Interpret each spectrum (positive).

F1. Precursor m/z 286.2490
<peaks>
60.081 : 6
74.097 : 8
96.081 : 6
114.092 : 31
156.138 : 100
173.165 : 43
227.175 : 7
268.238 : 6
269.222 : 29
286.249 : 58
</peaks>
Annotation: C15H32N3O2+; most likely C15H31N3O2 as [M+H]+. No structure assigned. RT = 1.9 min.
Annotated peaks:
  m/z 60.081 C3H10N+
  m/z 74.097 C4H12N+
  m/z 96.081 C6H10N+
  m/z 114.092 C6H12NO+
  m/z 156.138 C9H18NO+
  m/z 173.165 C9H21N2O+
  m/z 227.175 C12H23N2O2+ loss of C3H9N
  m/z 269.222 C15H29N2O2+ loss of NH3
  m/z 286.249 precursor
Structure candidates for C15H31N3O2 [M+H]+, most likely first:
  6-amino-N-[6-oxo-6-(propylamino)hexyl]hexanamide, CCCNC(=O)CCCCCNC(=O)CCCCCN: 0.30
  something else: 0.70

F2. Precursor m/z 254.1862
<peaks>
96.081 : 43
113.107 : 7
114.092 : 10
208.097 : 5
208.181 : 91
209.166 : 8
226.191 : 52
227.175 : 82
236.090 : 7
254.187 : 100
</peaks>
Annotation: Ion formula C13H24N3O2+; adduct and structure open. RT = 2.0 min.
Annotated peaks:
  m/z 96.081 C6H10N+
  m/z 113.107 C6H13N2+
  m/z 114.092 C6H12NO+
  m/z 208.181 C12H22N3+ loss of CH2O2
  m/z 209.166 C12H21N2O+ loss of CH3NO
  m/z 226.191 C12H24N3O+ loss of CO
  m/z 227.175 C12H23N2O2+ loss of HCN
  m/z 254.187 precursor

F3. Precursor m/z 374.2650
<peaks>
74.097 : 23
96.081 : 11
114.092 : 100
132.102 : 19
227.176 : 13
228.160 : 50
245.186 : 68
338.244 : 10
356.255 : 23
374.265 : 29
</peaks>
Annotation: C18H36N3O5+; most likely C18H35N3O5 as [M+H]+. No structure assigned. RT = 2.1 min.
Annotated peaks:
  m/z 74.097 C4H12N+
  m/z 96.081 C6H10N+
  m/z 114.092 C6H12NO+
  m/z 132.102 C6H14NO2+
  m/z 227.176 C12H23N2O2+
  m/z 228.160 C12H22NO3+
  m/z 245.186 C12H25N2O3+
  m/z 338.244 C18H32N3O3+ loss of 2 H2O
  m/z 356.255 C18H34N3O4+ loss of H2O
  m/z 374.265 precursor

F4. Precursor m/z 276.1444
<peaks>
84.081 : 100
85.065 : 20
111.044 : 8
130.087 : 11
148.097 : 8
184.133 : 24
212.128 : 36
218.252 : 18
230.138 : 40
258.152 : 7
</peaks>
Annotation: C12H22NO6+; most likely C12H21NO6 as [M+H]+. No structure assigned. RT = 2.1 min.
Annotated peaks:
  m/z 84.081 C5H10N+
  m/z 85.065 C5H9O+
  m/z 111.044 C6H7O2+
  m/z 130.087 C6H12NO2+
  m/z 148.097 C6H14NO3+
  m/z 184.133 C10H18NO2+ loss of C2H4O4
  m/z 212.128 C11H18NO3+ loss of CH2O2 + H2O

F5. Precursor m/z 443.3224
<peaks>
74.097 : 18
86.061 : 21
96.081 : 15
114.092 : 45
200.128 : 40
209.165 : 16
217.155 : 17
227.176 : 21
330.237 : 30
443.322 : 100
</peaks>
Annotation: C22H43N4O5+; most likely C22H42N4O5 as [M+H]+. No structure assigned. RT = 2.3 min.
Annotated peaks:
  m/z 74.097 C4H12N+
  m/z 86.061 C4H8NO+
  m/z 96.081 C6H10N+
  m/z 114.092 C6H12NO+
  m/z 200.128 C10H18NO3+
  m/z 209.165 C12H21N2O+
  m/z 217.155 C10H21N2O3+
  m/z 227.176 C12H23N2O2+
  m/z 443.322 precursor
Structure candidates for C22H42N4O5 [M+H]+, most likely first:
  NCCCCCC(=O)NCCCCCC(=O)NCCCCCC(=O)NCCCC(=O)O (in silico): 0.21
  something else: 0.79

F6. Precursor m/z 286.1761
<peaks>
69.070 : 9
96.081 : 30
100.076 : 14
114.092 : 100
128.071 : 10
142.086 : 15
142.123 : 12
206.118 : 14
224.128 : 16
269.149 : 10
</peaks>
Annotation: Ion formula C13H24N3O4+; adduct and structure open. RT = 2.4 min.
Annotated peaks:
  m/z 69.070 C5H9+
  m/z 96.081 C6H10N+
  m/z 100.076 C5H10NO+
  m/z 114.092 C6H12NO+
  m/z 128.071 C6H10NO2+
  m/z 142.086 C7H12NO2+
  m/z 142.123 C8H16NO+
  m/z 206.118 C12H16NO2+ loss of CH8N2O2
  m/z 224.128 C12H18NO3+ loss of CH6N2O

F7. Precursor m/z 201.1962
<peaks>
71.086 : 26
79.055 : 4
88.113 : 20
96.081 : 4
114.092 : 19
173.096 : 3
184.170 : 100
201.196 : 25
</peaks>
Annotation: C11H25N2O+; most likely C11H24N2O as [M+H]+. No structure assigned. RT = 2.5 min.
Annotated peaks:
  m/z 71.086 C5H11+
  m/z 88.113 C5H14N+
  m/z 114.092 C6H12NO+ loss of C5H13N
  m/z 184.170 C11H22NO+ loss of NH3
  m/z 201.196 precursor
Structure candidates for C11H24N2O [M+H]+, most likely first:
  6-amino-N-(2-methylbutyl)hexanamide, CCC(C)CNC(=O)CCCCCN: 0.23
  6-amino-N-(3-methylbutyl)hexanamide, CC(C)CCNC(=O)CCCCCN: 0.08
  something else: 0.69

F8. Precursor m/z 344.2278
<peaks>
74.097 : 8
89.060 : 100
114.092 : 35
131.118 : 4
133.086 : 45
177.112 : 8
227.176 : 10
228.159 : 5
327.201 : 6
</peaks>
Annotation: Ion formula C14H34NO8+; adduct and structure open. RT = 2.5 min.
Annotated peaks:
  m/z 89.060 C4H9O2+
  m/z 133.086 C6H13O3+
  m/z 177.112 C8H17O4+

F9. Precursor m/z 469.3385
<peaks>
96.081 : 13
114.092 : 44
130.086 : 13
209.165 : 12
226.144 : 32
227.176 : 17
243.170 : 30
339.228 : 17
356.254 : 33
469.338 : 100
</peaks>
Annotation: Ion formula C24H45N4O5+; adduct and structure open. RT = 2.5 min.
Annotated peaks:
  m/z 96.081 C6H10N+
  m/z 114.092 C6H12NO+
  m/z 130.086 C6H12NO2+
  m/z 209.165 C12H21N2O+
  m/z 226.144 C12H20NO3+
  m/z 227.176 C12H23N2O2+
  m/z 243.170 C12H23N2O3+
  m/z 469.338 precursor

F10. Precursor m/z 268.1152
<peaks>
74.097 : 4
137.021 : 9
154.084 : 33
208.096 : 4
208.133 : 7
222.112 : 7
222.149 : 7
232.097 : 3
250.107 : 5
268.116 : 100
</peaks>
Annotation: C11H19NNaO5+; most likely C11H19NO5 as [M+Na]+. No structure assigned. RT = 2.5 min.
Annotated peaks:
  m/z 74.097 C4H12N+
  m/z 137.021 C5H6NaO3+
  m/z 154.084 C6H13NNaO2+
  m/z 268.116 precursor

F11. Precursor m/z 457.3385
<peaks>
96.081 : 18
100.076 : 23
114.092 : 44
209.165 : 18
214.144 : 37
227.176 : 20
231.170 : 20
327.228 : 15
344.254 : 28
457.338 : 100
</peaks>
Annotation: C23H45N4O5+; most likely C23H44N4O5 as [M+H]+. No structure assigned. RT = 2.6 min.
Annotated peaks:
  m/z 96.081 C6H10N+
  m/z 100.076 C5H10NO+
  m/z 114.092 C6H12NO+
  m/z 209.165 C12H21N2O+
  m/z 214.144 C11H20NO3+
  m/z 227.176 C12H23N2O2+
  m/z 231.170 C11H23N2O3+
  m/z 457.338 precursor

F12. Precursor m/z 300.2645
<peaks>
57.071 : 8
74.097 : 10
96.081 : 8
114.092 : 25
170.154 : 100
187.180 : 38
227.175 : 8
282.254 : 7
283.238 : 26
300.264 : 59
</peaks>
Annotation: C16H34N3O2+; most likely C16H33N3O2 as [M+H]+. No structure assigned. RT = 2.6 min.
Annotated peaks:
  m/z 57.071 C4H9+
  m/z 74.097 C4H12N+
  m/z 96.081 C6H10N+
  m/z 114.092 C6H12NO+
  m/z 170.154 C10H20NO+
  m/z 187.180 C10H23N2O+
  m/z 227.175 C12H23N2O2+ loss of C4H11N
  m/z 282.254 C16H32N3O+ loss of H2O
  m/z 300.264 precursor

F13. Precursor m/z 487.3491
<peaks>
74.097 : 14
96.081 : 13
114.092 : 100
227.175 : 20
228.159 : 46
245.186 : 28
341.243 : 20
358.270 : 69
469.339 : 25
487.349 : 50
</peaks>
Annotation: C24H47N4O6+; most likely C24H46N4O6 as [M+H]+. No structure assigned. RT = 2.8 min.
Annotated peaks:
  m/z 74.097 C4H12N+
  m/z 96.081 C6H10N+
  m/z 114.092 C6H12NO+
  m/z 227.175 C12H23N2O2+
  m/z 228.159 C12H22NO3+
  m/z 245.186 C12H25N2O3+
  m/z 469.339 C24H45N4O5+ loss of H2O
  m/z 487.349 precursor

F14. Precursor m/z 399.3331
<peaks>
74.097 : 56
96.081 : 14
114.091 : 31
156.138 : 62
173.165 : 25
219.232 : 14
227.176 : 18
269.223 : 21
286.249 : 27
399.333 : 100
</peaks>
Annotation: C21H43N4O3+; most likely C21H42N4O3 as [M+H]+. No structure assigned. RT = 2.8 min.
Annotated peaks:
  m/z 74.097 C4H12N+
  m/z 96.081 C6H10N+
  m/z 114.091 C6H12NO+
  m/z 156.138 C9H18NO+
  m/z 173.165 C9H21N2O+
  m/z 227.176 C12H23N2O2+
  m/z 269.223 C15H29N2O2+
  m/z 286.249 C15H32N3O2+
  m/z 399.333 precursor

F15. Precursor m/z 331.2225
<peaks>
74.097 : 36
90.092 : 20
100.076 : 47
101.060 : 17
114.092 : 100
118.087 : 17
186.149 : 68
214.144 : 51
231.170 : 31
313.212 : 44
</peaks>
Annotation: C16H31N2O5+; most likely C16H30N2O5 as [M+H]+. No structure assigned. RT = 2.8 min.
Annotated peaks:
  m/z 74.097 C4H12N+
  m/z 90.092 C4H12NO+
  m/z 100.076 C5H10NO+
  m/z 101.060 C5H9O2+
  m/z 114.092 C6H12NO+
  m/z 118.087 C5H12NO2+
  m/z 186.149 C10H20NO2+
  m/z 214.144 C11H20NO3+

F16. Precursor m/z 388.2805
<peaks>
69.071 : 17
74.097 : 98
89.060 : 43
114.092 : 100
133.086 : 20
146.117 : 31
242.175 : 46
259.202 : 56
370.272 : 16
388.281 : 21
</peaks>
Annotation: C19H38N3O5+; most likely C19H37N3O5 as [M+H]+. No structure assigned. RT = 2.9 min.
Annotated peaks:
  m/z 69.071 C5H9+
  m/z 74.097 C4H12N+
  m/z 114.092 C6H12NO+
  m/z 146.117 C7H16NO2+
  m/z 242.175 C13H24NO3+
  m/z 259.202 C13H27N2O3+
  m/z 388.281 precursor

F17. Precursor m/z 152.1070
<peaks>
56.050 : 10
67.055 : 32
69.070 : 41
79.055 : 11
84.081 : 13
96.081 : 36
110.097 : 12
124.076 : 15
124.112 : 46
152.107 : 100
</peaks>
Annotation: Ion formula C9H14NO+; adduct and structure open. RT = 2.9 min.
Annotated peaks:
  m/z 56.050 C3H6N+ loss of C6H8O
  m/z 67.055 C5H7+ loss of C4H7NO
  m/z 69.070 C5H9+ loss of C4H5NO
  m/z 79.055 C6H7+ loss of C3H7NO
  m/z 84.081 C5H10N+ loss of C4H4O
  m/z 96.081 C6H10N+ loss of C3H4O
  m/z 110.097 C7H12N+ loss of C2H2O
  m/z 124.076 C7H10NO+ loss of C2H4
  m/z 124.112 C8H14N+ loss of CO
  m/z 152.107 precursor

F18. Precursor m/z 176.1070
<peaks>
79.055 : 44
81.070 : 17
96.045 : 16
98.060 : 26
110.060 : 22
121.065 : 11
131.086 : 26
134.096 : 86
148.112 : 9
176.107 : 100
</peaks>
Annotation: Ion formula C11H14NO+; adduct and structure open. RT = 2.9 min.
Annotated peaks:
  m/z 79.055 C6H7+ loss of C5H7NO
  m/z 81.070 C6H9+ loss of C5H5NO
  m/z 96.045 C5H6NO+ loss of C6H8
  m/z 98.060 C5H8NO+ loss of C6H6
  m/z 110.060 C6H8NO+ loss of C5H6
  m/z 121.065 C8H9O+ loss of C3H5N
  m/z 131.086 C10H11+ loss of CH3NO
  m/z 134.096 C9H12N+ loss of C2H2O
  m/z 148.112 C10H14N+ loss of CO
  m/z 176.107 precursor

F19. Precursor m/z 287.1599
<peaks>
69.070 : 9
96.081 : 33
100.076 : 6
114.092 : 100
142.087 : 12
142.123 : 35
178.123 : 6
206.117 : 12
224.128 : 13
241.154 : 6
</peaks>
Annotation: Ion formula C13H23N2O5+; adduct and structure open. RT = 3.0 min.
Annotated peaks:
  m/z 69.070 C5H9+
  m/z 96.081 C6H10N+
  m/z 100.076 C5H10NO+
  m/z 114.092 C6H12NO+
  m/z 142.087 C7H12NO2+
  m/z 142.123 C8H16NO+
  m/z 178.123 C11H16NO+
  m/z 206.117 C12H16NO2+ loss of CH7NO3
  m/z 224.128 C12H18NO3+ loss of CH5NO2

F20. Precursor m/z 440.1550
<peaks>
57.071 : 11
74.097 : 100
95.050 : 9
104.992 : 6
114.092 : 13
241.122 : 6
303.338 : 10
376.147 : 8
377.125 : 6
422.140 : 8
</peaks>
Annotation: Ion formula C20H26NO10+; adduct and structure open. Another ion of the same compound would help confirm this. RT = 3.1 min.
Annotated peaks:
  m/z 57.071 C4H9+
  m/z 74.097 C4H12N+
  m/z 95.050 C6H7O+
  m/z 114.092 C6H12NO+
  m/z 377.125 C19H21O8+ loss of CH5NO2

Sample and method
Source given for the study: environmental samples
Mass spectrometer: Q Exactive HF
Study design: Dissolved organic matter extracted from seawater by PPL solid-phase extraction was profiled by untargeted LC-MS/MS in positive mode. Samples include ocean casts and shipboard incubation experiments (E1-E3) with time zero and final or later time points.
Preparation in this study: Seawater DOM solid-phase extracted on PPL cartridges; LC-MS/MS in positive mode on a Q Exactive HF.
Method: LC-MS/MS positive mode, Q Exactive HF
Extract: PPL solid-phase extraction
Setting: ocean cast 43
Material: seawater dissolved organic matter
Dataset: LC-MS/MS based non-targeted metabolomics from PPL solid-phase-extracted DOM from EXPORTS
Keywords: DOM, LC-MS/MS
